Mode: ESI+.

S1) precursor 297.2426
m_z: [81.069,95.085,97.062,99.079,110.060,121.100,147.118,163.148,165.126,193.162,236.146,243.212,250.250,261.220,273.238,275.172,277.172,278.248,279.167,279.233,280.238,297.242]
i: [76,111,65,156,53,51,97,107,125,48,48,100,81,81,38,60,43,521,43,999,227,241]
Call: Ion C18H33O3+, likely [M+H]+ of C18H32O3; structure open. Estimated probability 0.90. RT = 8.2 min

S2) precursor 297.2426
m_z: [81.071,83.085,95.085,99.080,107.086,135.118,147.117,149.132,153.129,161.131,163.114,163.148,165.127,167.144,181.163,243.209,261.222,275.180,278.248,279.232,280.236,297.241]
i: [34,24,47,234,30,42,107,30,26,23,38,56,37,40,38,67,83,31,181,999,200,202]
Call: Ion C18H33O3+, likely [M+H]+ of C18H32O3; structure open. Likely class: Fatty Acyls. Estimated probability 0.93. RT = 8.2 min

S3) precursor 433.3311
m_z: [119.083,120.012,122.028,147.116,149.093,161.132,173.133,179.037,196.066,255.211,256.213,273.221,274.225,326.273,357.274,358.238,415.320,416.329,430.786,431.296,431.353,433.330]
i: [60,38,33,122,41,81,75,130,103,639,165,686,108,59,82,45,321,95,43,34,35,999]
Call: Ion C27H45O4+, likely [M+H]+ of C27H44O4; structure open. Estimated probability 0.93. RT = 8.2 min

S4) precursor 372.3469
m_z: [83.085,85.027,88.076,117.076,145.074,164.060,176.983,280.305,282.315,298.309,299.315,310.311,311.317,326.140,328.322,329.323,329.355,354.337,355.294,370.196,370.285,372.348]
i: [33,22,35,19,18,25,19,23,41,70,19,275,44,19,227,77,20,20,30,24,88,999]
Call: Composition C22H46NO3+; not identified further. Estimated probability 0.96. RT = 8.2 min

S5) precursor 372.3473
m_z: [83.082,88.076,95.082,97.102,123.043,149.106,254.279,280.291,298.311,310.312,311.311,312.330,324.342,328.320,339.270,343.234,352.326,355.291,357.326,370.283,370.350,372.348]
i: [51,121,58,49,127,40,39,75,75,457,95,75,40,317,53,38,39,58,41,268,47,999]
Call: Composition C22H46NO3+; not identified further. Estimated probability 0.97. RT = 8.2 min

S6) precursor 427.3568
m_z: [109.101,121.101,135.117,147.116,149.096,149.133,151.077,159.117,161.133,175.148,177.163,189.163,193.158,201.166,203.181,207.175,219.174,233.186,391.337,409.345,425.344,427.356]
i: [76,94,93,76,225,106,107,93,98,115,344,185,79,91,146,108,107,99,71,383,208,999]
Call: Composition C29H47O2+; not identified further. Estimated probability 1.00. RT = 8.3 min

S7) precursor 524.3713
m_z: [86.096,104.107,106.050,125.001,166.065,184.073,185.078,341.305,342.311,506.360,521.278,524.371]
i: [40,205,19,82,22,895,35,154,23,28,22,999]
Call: Lipid: LPC 18:0 (C26H54NO7P, [M+H]+). RT = 8.4 min

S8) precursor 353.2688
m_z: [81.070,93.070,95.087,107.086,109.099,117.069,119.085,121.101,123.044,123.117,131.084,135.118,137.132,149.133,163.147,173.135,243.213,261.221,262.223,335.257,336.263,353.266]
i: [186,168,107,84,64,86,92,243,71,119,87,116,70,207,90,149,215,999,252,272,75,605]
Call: C21H36O4, [M+H]+: MG 18:3 or an isomer (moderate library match). The chain is known only by its carbons and double bonds. Class: monoacylglycerol. RT = 8.4 min

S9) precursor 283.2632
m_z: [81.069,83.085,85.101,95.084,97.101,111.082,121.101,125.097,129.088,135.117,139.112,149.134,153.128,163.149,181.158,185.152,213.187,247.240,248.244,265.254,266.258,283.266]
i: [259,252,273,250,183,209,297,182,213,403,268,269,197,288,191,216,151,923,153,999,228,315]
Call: Composition C18H35O2+; not identified further. Estimated probability 1.00. RT = 8.4 min

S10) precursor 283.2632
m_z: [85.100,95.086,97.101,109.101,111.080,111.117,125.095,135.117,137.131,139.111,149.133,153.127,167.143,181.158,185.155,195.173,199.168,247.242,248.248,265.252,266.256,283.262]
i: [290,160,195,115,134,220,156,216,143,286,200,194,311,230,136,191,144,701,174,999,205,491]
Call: Composition C18H35O2+; not identified further. Estimated probability 1.00. RT = 8.4 min

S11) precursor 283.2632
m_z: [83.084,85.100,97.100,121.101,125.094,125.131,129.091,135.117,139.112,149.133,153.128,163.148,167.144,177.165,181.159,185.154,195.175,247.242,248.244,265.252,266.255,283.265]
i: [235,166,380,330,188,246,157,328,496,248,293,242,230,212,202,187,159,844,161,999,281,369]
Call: Composition C18H35O2+; not identified further. Estimated probability 1.00. RT = 8.4 min

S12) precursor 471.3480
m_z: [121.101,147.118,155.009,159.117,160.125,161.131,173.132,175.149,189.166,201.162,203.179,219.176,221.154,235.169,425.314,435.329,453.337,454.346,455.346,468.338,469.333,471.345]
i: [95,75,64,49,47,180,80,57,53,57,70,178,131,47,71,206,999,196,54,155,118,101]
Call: Composition C30H47O4+; not identified further. Estimated probability 0.96. RT = 8.5 min

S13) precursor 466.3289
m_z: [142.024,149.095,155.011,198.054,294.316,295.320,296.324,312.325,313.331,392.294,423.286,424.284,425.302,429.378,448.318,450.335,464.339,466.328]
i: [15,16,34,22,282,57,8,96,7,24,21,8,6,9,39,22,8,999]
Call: Ion C23H49NO6P+, likely [M+H]+ of C23H48NO6P; structure open. Likely class: Glycerophospholipids. Estimated probability 0.96. RT = 8.6 min.
Structure candidates for C23H48NO6P [M+H]+, most likely first: CCCCCCCCC=CCCCCCCCCNCCOP(=O)(O)OCC(O)CO (in silico) 0.09; none of these 0.91

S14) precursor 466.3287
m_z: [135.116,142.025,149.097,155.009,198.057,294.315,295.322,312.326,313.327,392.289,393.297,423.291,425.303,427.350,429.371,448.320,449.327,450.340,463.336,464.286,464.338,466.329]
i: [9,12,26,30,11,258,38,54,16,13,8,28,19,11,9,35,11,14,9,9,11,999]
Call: Ion C23H49NO6P+, likely [M+H]+ of C23H48NO6P; structure open. Likely class: Glycerophospholipids. Estimated probability 0.94. RT = 8.6 min.
Structure candidates for C23H48NO6P [M+H]+, most likely first: CCCCCCCCC=CCCCCCCCCNCCOP(=O)(O)OCC(O)CO (in silico) 0.09; none of these 0.91

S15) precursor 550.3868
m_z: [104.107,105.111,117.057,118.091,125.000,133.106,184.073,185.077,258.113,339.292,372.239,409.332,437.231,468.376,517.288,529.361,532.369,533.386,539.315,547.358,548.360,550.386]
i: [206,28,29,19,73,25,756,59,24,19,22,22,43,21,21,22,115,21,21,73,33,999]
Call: LPC 20:1, C28H56NO7P, [M+H]+; lysophosphatidylcholine by its class-specific fragments. RT = 8.6 min

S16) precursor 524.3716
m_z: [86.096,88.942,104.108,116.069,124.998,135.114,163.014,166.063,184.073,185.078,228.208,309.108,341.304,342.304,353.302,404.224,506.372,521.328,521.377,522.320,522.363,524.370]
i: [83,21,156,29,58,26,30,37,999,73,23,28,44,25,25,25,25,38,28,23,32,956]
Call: LPC 18:0, C26H54NO7P, [M+H]+; lysophosphatidylcholine by its class-specific fragments. RT = 8.6 min

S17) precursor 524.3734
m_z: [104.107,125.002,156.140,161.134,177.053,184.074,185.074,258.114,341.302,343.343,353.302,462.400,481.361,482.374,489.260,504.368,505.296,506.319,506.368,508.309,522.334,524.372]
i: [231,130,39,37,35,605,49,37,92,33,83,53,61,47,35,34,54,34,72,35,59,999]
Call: Lipid: LPC 18:0 (C26H54NO7P, [M+H]+). The spectrum gives chain length, not branching or attachment site. RT = 8.7 min

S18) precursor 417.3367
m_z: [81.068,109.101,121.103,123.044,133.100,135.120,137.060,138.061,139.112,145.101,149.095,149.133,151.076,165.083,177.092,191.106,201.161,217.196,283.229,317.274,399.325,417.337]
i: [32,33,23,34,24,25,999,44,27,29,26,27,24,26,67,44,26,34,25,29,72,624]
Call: Composition C27H45O3+; not identified further. Estimated probability 0.99. RT = 8.8 min

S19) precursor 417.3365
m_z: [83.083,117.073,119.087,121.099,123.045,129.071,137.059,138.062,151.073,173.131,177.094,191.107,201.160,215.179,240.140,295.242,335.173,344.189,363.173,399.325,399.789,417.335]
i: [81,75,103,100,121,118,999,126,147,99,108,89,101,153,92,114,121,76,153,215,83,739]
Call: Composition C27H45O3+; not identified further. Estimated probability 0.98. RT = 8.9 min

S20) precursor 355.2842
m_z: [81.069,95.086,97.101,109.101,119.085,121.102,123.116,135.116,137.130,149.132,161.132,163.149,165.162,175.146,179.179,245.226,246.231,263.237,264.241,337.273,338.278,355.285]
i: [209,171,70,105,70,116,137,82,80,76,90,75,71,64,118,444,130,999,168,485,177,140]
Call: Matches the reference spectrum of MG 18:2: C21H38O4, ion [M+H]+. The chain is known only by its carbons and double bonds. Class: monoacylglycerol. RT = 9.0 min

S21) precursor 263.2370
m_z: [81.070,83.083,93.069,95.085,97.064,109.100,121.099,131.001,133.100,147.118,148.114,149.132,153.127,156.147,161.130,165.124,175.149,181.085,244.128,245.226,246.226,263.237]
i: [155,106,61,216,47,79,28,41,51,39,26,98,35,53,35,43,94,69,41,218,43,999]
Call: Composition C18H31O+; not identified further. May be an in-source fragment. Estimated probability 1.00. RT = 9.0 min

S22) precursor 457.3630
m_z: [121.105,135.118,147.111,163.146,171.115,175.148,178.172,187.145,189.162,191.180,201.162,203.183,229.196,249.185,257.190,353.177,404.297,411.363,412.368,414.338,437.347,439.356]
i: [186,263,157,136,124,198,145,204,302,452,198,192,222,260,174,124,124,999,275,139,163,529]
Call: Not annotated. RT = 9.4 min

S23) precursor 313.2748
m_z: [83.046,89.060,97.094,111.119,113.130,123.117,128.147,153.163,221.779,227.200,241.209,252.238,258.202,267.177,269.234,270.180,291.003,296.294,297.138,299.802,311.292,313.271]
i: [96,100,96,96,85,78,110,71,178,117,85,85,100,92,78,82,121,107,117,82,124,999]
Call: Unassigned. RT = 9.4 min

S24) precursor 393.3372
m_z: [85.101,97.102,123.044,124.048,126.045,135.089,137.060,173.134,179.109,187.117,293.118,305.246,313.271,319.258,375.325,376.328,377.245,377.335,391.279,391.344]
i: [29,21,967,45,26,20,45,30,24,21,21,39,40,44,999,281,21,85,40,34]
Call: Ion C25H45O3+, likely [M+H]+ of C25H44O3; structure open. Estimated probability 0.91. RT = 9.5 min

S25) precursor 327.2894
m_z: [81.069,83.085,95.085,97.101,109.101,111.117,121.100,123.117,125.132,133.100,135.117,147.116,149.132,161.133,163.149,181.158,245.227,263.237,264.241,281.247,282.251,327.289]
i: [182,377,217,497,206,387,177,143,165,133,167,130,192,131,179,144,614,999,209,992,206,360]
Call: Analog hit: FA 18:2 ethyl ester | [M+H]+ | delta +18.0106 | +H2O. (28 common, 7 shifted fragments) Ion formula C20H39O3+. Reads as water added: a hydrated form, or a less dehydrated ion of the same compound. The formula is firmer than the structure. RT = 9.6 min

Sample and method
Source: Mus musculus
Acquired on: maXis
Run details: method: reverse phase C18, ESI positive, maXis Impact HD; treatment: normal chow diet; time: 4 months; material: feces; extract: ethanol-water (9:1); antibiotics: none; health: no IgA; strain: FVB
Study: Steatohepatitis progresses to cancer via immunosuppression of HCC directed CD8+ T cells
